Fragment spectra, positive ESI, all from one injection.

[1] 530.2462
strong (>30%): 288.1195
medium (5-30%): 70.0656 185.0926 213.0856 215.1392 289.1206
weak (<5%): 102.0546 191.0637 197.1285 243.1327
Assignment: Composition C22H36N5O10+; not identified further. Likely class: Polypeptides. Observed at 90 s.
Fragment ions: 288.1195 C11H18N3O6+; 215.1392 C10H19N2O3+; 197.1285 C10H17N2O2+; 185.0926 C8H13N2O3+; 102.0546 C4H8NO2+; 70.0656 C4H8N+

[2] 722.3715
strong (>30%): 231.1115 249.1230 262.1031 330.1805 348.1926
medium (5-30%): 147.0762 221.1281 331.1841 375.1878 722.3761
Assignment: Likely formula C33H51N7O11 ([M+H]+, ion C33H52N7O11+). Likely class: Carboxylic acids and derivatives. Observed at 217 s.
Fragment ions: 722.3761 C33H52N7O11+ (precursor); 375.1878 C15H27N4O7+; 330.1805 C18H24N3O3+; 249.1230 C13H17N2O3+; 231.1115 C13H15N2O2+; 221.1281 C12H17N2O2+; 147.0762 C5H11N2O3+

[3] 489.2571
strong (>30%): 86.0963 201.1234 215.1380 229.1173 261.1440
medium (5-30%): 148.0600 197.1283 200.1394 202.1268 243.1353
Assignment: Likely formula C21H36N4O9 ([M+H]+, ion C21H37N4O9+). Likely class: Polypeptides. Observed at 191 s.
Fragment ions: 261.1440 C11H21N2O5+; 243.1353 C14H17N3O+•; 229.1173 C10H17N2O4+; 215.1380 C10H19N2O3+; 201.1234 C9H17N2O3+; 200.1394 C9H18N3O2+; 197.1283 C10H17N2O2+; 148.0600 C5H10NO4+; 86.0963 C5H12N+

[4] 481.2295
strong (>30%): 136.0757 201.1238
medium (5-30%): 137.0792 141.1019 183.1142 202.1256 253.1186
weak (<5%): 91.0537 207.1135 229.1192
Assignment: Composition C22H33N4O8+; not identified further. Likely class: Polypeptides. Observed at 177 s.
Fragment ions: 253.1186 C12H17N2O4+; 229.1192 C10H17N2O4+; 201.1238 C9H17N2O3+; 141.1019 C7H13N2O+; 136.0757 C8H10NO+

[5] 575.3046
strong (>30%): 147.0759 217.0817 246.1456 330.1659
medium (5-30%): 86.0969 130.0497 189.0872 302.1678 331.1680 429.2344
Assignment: Likely formula C24H42N6O10 ([M+H]+, ion C24H43N6O10+). Likely class: Carboxylic acids and derivatives. Observed at 110 s.
Fragment ions: 429.2344 C19H33N4O7+; 330.1659 C14H24N3O6+; 302.1678 C8H24N5O7+; 147.0759 C5H11N2O3+; 130.0497 C5H8NO3+; 86.0969 C5H12N+

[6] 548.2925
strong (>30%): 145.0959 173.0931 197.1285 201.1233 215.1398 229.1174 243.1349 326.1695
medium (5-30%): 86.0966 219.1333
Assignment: Likely formula C23H41N5O10 ([M+H]+, ion C23H42N5O10+). Observed at 216 s.
Fragment ions: 326.1695 C15H24N3O5+; 243.1349 C11H19N2O4+; 229.1174 C10H17N2O4+; 219.1333 C9H19N2O4+; 215.1398 C10H19N2O3+; 201.1233 C9H17N2O3+; 197.1285 C10H17N2O2+; 86.0966 C5H12N+

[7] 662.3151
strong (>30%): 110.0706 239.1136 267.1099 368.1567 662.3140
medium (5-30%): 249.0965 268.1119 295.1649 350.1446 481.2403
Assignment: Likely formula C30H43N7O10 ([M+H]+, ion C30H44N7O10+). Likely class: Polypeptides. Observed at 163 s.
Fragment ions: 662.3140 C30H44N7O10+ (precursor); 239.1136 C10H15N4O3+; 110.0706 C5H8N3+
Ranked candidates for C30H43N7O10 [M+H]+: 0.15 CC(C)CC(NC(=O)C(NC(=O)C(CCC(=O)O)NC(=O)C(N)Cc1cnc[nH]1)C(C)O)C(=O)NC(Cc1ccc(O)cc1)C(=O)O (in silico); 0.85 other

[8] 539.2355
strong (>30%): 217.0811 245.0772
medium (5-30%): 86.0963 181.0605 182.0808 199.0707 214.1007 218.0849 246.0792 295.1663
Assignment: Likely formula C24H34N4O10 ([M+H]+, ion C24H35N4O10+). Likely class: Polypeptides. Observed at 190 s.
Fragment ions: 295.1663 C15H23N2O4+; 245.0772 C9H13N2O6+; 217.0811 C8H13N2O5+; 199.0707 C8H11N2O4+; 182.0808 C9H12NO3+; 181.0605 C8H9N2O3+; 86.0963 C5H12N+
Ranked candidates for C24H34N4O10 [M+H]+: 0.08 CCC(C)C(NC(=O)C(CCC(=O)O)NC(=O)C(N)CC(=O)O)C(=O)NC(Cc1ccc(O)cc1)C(=O)O (in silico); 0.06 CC(C)CC(NC(=O)C(CCC(=O)O)NC(=O)C(N)CC(=O)O)C(=O)NC(Cc1ccc(O)cc1)C(=O)O (in silico); 0.86 other

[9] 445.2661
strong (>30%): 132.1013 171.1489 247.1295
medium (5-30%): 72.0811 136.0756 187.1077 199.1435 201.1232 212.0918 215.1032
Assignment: Likely formula C20H36N4O7 ([M+H]+, ion C20H37N4O7+). Observed at 207 s.
Fragment ions: 247.1295 C10H19N2O5+; 215.1032 C9H15N2O4+; 212.0918 C10H14NO4+; 201.1232 C9H17N2O3+; 199.1435 C10H19N2O2+; 187.1077 C8H15N2O3+; 171.1489 C9H19N2O+; 136.0756 C8H10NO+; 132.1013 C6H14NO2+; 72.0811 C4H10N+
Ranked candidates for C20H36N4O7 [M+H]+: 0.16 CC(C)CC(NC(=O)C(CC(=O)O)NC(=O)C(NC(=O)C(N)C(C)C)C(C)C)C(=O)O (in silico); 0.05 CCC(C)C(NC(=O)C(CC(=O)O)NC(=O)C(NC(=O)C(N)C(C)C)C(C)C)C(=O)O (in silico); 0.79 other

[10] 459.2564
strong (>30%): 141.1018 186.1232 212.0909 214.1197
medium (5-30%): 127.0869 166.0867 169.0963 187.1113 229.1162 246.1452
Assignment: Likely formula C19H34N6O7 ([M+H]+, ion C19H35N6O7+). Likely class: Polypeptides. Observed at 187 s.
Fragment ions: 246.1452 C10H20N3O4+; 229.1162 C8H15N5O3+•; 212.0909 C10H14NO4+; 187.1113 C13H15O+; 186.1232 C8H16N3O2+; 169.0963 C8H13N2O2+; 166.0867 C9H12NO2+; 141.1018 C7H13N2O+; 127.0869 C6H11N2O+
Ranked candidates for C19H34N6O7 [M+H]+: 0.07 CC(C)CC(NC(=O)C(CC(N)=O)NC(=O)C(NC(=O)C(N)CC(N)=O)C(C)C)C(=O)O (in silico); 0.05 CCC(C)C(NC(=O)C(CC(N)=O)NC(=O)C(NC(=O)C(N)CC(N)=O)C(C)C)C(=O)O (in silico); 0.88 other

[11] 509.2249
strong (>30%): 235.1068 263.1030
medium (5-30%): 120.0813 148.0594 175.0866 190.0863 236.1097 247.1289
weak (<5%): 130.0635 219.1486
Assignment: Likely formula C23H32N4O9 ([M+H]+, ion C23H33N4O9+). Likely class: Polypeptides. Observed at 183 s.
Fragment ions: 263.1030 C13H15N2O4+; 247.1289 C10H19N2O5+; 235.1068 C12H15N2O3+; 219.1486 C13H19N2O+; 190.0863 C11H12NO2+; 175.0866 C10H11N2O+; 148.0594 C5H10NO4+; 120.0813 C8H10N+
Ranked candidates for C23H32N4O9 [M+H]+: 0.05 CC(C)CC(NC(=O)C(CC(=O)O)NC(=O)C(Cc1ccccc1)NC(=O)C(N)CC(=O)O)C(=O)O (in silico); 0.05 CCC(C)C(NC(=O)C(CC(=O)O)NC(=O)C(Cc1ccccc1)NC(=O)C(N)CC(=O)O)C(=O)O (in silico); 0.90 other

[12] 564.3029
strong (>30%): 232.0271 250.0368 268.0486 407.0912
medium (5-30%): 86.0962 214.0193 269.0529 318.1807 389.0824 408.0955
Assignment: Unknown. Observed at 230 s.

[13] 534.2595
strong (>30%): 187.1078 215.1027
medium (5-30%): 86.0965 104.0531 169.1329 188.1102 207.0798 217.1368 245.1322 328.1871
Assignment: Likely formula C22H39N5O8S ([M+H]+, ion C22H40N5O8S+). Likely class: Carboxylic acids and derivatives. Observed at 197 s.
Fragment ions: 328.1871 C15H26N3O5+; 217.1368 C10H21N2OS+; 215.1027 C9H15N2O4+; 187.1078 C8H15N2O3+; 169.1329 C9H17N2O+; 104.0531 C4H10NS+; 86.0965 C5H12N+

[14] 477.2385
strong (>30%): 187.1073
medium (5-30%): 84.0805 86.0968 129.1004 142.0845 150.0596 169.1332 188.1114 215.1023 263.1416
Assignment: Likely formula C20H36N4O7S ([M+H]+, ion C20H37N4O7S+). Observed at 207 s.
Fragment ions: 215.1023 C9H15N2O4+; 187.1073 C8H15N2O3+; 169.1332 C9H17N2O+; 86.0968 C5H12N+; 84.0805 C5H10N+
Ranked candidates for C20H36N4O7S [M+H]+: 0.06 CSCCC(NC(=O)C(CC(C)C)NC(=O)C(NC(=O)C(N)CC(=O)O)C(C)C)C(=O)O (in silico); 0.04 CCC(C)C(NC(=O)C(NC(=O)C(N)CC(=O)O)C(C)C)C(=O)NC(CCSC)C(=O)O (in silico); 0.90 other

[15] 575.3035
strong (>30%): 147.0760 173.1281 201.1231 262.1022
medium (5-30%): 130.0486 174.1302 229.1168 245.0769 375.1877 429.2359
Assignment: Likely formula C24H42N6O10 ([M+H]+, ion C24H43N6O10+). Likely class: Carboxylic acids and derivatives. Observed at 77 s.
Fragment ions: 375.1877 C15H27N4O7+; 262.1022 C9H16N3O6+; 201.1231 C9H17N2O3+; 173.1281 C8H17N2O2+; 147.0760 C5H11N2O3+

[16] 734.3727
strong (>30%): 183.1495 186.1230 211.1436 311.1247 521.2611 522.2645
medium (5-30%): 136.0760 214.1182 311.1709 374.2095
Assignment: Likely formula C34H51N7O11 ([M+H]+, ion C34H52N7O11+). Observed at 213 s.
Fragment ions: 214.1182 C9H16N3O3+; 211.1436 C11H19N2O2+; 186.1230 C8H16N3O2+; 183.1495 C10H19N2O+; 136.0760 C8H10NO+

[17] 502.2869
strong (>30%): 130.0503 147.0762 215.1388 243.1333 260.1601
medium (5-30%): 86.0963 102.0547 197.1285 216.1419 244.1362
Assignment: Composition C22H40N5O8+; not identified further. Observed at 184 s.
Fragment ions: 260.1601 C11H22N3O4+; 243.1333 C11H19N2O4+; 215.1388 C10H19N2O3+; 197.1285 C10H17N2O2+; 147.0762 C5H11N2O3+; 130.0503 C5H8NO3+; 102.0547 C4H8NO2+; 86.0963 C5H12N+

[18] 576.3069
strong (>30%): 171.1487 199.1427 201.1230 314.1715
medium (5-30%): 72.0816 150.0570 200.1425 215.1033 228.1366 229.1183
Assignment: Likely formula C25H45N5O8S ([M+H]+, ion C25H46N5O8S+). Likely class: Carboxylic acids and derivatives. Observed at 232 s.
Fragment ions: 314.1715 C14H24N3O5+; 229.1183 C10H17N2O4+; 215.1033 C9H15N2O4+; 201.1230 C9H17N2O3+; 200.1425 C14H18N+; 171.1487 C9H19N2O+; 72.0816 C4H10N+
Ranked candidates for C25H45N5O8S [M+H]+: 0.09 CSCCC(NC(=O)C(CC(C)C)NC(=O)C(CC(=O)O)NC(=O)C(NC(=O)C(N)C(C)C)C(C)C)C(=O)O (in silico); 0.05 CCC(C)C(NC(=O)C(CC(=O)O)NC(=O)C(NC(=O)C(N)C(C)C)C(C)C)C(=O)NC(CCSC)C(=O)O (in silico); 0.86 other

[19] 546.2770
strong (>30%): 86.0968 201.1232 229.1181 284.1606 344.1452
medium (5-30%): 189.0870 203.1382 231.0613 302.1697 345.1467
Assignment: Likely formula C23H39N5O10 ([M+H]+, ion C23H40N5O10+). Observed at 187 s.
Fragment ions: 344.1452 C14H22N3O7+; 302.1697 C13H24N3O5+; 284.1606 C13H22N3O4+; 231.0613 C8H11N2O6+; 229.1181 C10H17N2O4+; 203.1382 C9H19N2O3+; 201.1232 C9H17N2O3+; 189.0870 C7H13N2O4+; 86.0968 C5H12N+

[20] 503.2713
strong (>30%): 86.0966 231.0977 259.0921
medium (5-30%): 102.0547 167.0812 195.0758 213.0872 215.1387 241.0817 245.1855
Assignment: Likely formula C22H38N4O9 ([M+H]+, ion C22H39N4O9+). Observed at 218 s.
Fragment ions: 259.0921 C10H15N2O6+; 245.1855 C12H25N2O3+; 241.0817 C10H13N2O5+; 231.0977 C9H15N2O5+; 215.1387 C10H19N2O3+; 213.0872 C9H13N2O4+; 195.0758 C9H11N2O3+; 167.0812 C8H11N2O2+; 102.0547 C4H8NO2+; 86.0966 C5H12N+

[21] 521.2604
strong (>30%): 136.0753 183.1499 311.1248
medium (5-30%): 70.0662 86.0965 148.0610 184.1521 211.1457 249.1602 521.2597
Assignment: Likely formula C25H36N4O8 ([M+H]+, ion C25H37N4O8+). Likely class: Polypeptides. Observed at 173 s.
Fragment ions: 521.2597 C25H37N4O8+ (precursor); 311.1248 C14H19N2O6+; 249.1602 C14H21N2O2+; 183.1499 C10H19N2O+; 148.0610 C5H10NO4+; 136.0753 C8H10NO+; 86.0965 C5H12N+
Ranked candidates for C25H36N4O8 [M+H]+: 0.15 CCC(C)C(NC(=O)C1CCCN1)C(=O)NC(Cc1ccc(O)cc1)C(=O)NC(CCC(=O)O)C(=O)O (in silico); 0.09 CC(C)CC(NC(=O)C1CCCN1)C(=O)NC(Cc1ccc(O)cc1)C(=O)NC(CCC(=O)O)C(=O)O (in silico); 0.76 other

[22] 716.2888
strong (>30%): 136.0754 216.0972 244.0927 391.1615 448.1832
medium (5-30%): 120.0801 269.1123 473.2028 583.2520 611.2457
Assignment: Likely formula C32H41N7O12 ([M+H]+, ion C32H42N7O12+). Observed at 197 s.
Fragment ions: 611.2457 C29H35N6O9+; 269.1123 C12H17N2O5+; 216.0972 C8H14N3O4+; 136.0754 C8H10NO+; 120.0801 C8H10N+
Ranked candidates for C32H41N7O12 [M+H]+: 0.20 NC(=O)CC(N)C(=O)NC(CCC(=O)O)C(=O)NC(Cc1ccccc1)C(=O)NCC(=O)NC(Cc1ccc(O)cc1)C(=O)NC(CO)C(=O)O (in silico); 0.80 other

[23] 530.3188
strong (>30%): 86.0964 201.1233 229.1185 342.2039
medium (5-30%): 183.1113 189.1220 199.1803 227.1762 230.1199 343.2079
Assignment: Likely formula C24H43N5O8 ([M+H]+, ion C24H44N5O8+). Likely class: Polypeptides. Observed at 236 s.
Fragment ions: 229.1185 C10H17N2O4+; 227.1762 C12H23N2O2+; 201.1233 C9H17N2O3+; 199.1803 C11H23N2O+; 183.1113 C7H13N5O+•; 86.0964 C5H12N+

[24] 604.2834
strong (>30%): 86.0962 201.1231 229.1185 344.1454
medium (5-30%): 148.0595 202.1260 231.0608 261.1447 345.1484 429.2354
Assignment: Likely formula C25H41N5O12 ([M+H]+, ion C25H42N5O12+). Observed at 179 s.
Fragment ions: 344.1454 C14H22N3O7+; 261.1447 C11H21N2O5+; 231.0608 C8H11N2O6+; 229.1185 C10H17N2O4+; 201.1231 C9H17N2O3+; 148.0595 C5H10NO4+; 86.0962 C5H12N+
Ranked candidates for C25H41N5O12 [M+H]+: 0.07 CCC(C)C(N)C(=O)NC(CC(=O)O)C(=O)NC(CC(=O)O)C(=O)NC(C(=O)NC(CCC(=O)O)C(=O)O)C(C)CC (in silico); 0.05 CCC(C)C(NC(=O)C(CC(=O)O)NC(=O)C(CC(=O)O)NC(=O)C(N)CC(C)C)C(=O)NC(CCC(=O)O)C(=O)O (in silico); 0.88 other

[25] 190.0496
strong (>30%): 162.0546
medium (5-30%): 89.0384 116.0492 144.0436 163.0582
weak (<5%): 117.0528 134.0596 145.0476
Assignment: [M+H]+ of Kynurenic acid (C10H7NO3); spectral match. O=C(O)c1cc(=O)c2ccccc2[nH]1 Isomers are not excluded. Compound class: Organoheterocyclic compounds / Quinolines and derivatives. Observed at 77 s.
Fragment ions: 162.0546 C9H8NO2+ loss of CO; 144.0436 C9H6NO+ loss of CH2O2; 134.0596 C8H8NO+ loss of C2O2; 116.0492 C8H6N+ loss of C2H2O3; 89.0384 C7H5+

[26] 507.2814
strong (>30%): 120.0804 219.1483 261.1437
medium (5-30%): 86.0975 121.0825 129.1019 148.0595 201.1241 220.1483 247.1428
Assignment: Likely formula C25H38N4O7 ([M+H]+, ion C25H39N4O7+). Likely class: Polypeptides. Observed at 227 s.
Fragment ions: 261.1437 C11H21N2O5+; 247.1428 C14H19N2O2+; 219.1483 C13H19N2O+; 201.1241 C9H17N2O3+; 148.0595 C5H10NO4+; 129.1019 C6H13N2O+; 120.0804 C8H10N+
Ranked candidates for C25H38N4O7 [M+H]+: 0.18 CC(C)CC(NC(=O)C(NC(=O)C(N)Cc1ccccc1)C(C)C)C(=O)NC(CCC(=O)O)C(=O)O (in silico); 0.03 CCC(C)C(NC(=O)C(NC(=O)C(N)Cc1ccccc1)C(C)C)C(=O)NC(CCC(=O)O)C(=O)O (in silico); 0.79 other

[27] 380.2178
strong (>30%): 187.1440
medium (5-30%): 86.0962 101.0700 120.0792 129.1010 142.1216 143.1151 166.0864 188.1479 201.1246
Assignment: Likely formula C19H29N3O5 ([M+H]+, ion C19H30N3O5+). Likely class: Polypeptides. Observed at 225 s.
Fragment ions: 187.1440 C9H19N2O2+; 166.0864 C9H12NO2+; 142.1216 C8H16NO+; 101.0700 C4H9N2O+; 86.0962 C5H12N+
Ranked candidates for C19H29N3O5 [M+H]+: 0.44 Thr-Ile-Phe, CCC(C)C(NC(=O)C(N)C(C)O)C(=O)NC(Cc1ccccc1)C(=O)O; 0.07 Thr-Leu-Phe, CC(C)CC(NC(=O)C(N)C(C)O)C(=O)NC(Cc1ccccc1)C(=O)O; 0.49 other

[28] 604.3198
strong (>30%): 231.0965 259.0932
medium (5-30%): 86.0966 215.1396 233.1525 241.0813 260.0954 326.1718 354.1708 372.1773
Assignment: Likely formula C26H45N5O11 ([M+H]+, ion C26H46N5O11+). Observed at 204 s.
Fragment ions: 259.0932 C10H15N2O6+; 241.0813 C10H13N2O5+; 233.1525 C15H21O2+; 231.0965 C9H15N2O5+; 215.1396 C10H19N2O3+; 86.0966 C5H12N+

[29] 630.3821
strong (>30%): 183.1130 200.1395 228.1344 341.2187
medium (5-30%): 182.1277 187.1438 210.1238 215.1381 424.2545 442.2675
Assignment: Likely formula C28H51N7O9 ([M+H]+, ion C28H52N7O9+). Likely class: Carboxylic acids and derivatives. Observed at 220 s.
Fragment ions: 341.2187 C16H29N4O4+; 228.1344 C10H18N3O3+; 215.1381 C10H19N2O3+; 210.1238 C10H16N3O2+; 200.1395 C9H18N3O2+; 187.1438 C9H19N2O2+; 183.1130 C9H15N2O2+; 182.1277 C9H16N3O+

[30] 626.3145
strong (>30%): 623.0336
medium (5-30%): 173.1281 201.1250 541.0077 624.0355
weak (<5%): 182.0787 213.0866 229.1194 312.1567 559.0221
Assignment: Not annotated. Observed at 237 s.

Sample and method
Source given for the study: food metagenome
Acquired on: maXis
Sample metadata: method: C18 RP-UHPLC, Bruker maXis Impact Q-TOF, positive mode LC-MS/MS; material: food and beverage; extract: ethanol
Study: Global Foodomics dataset 3500
Tags: food
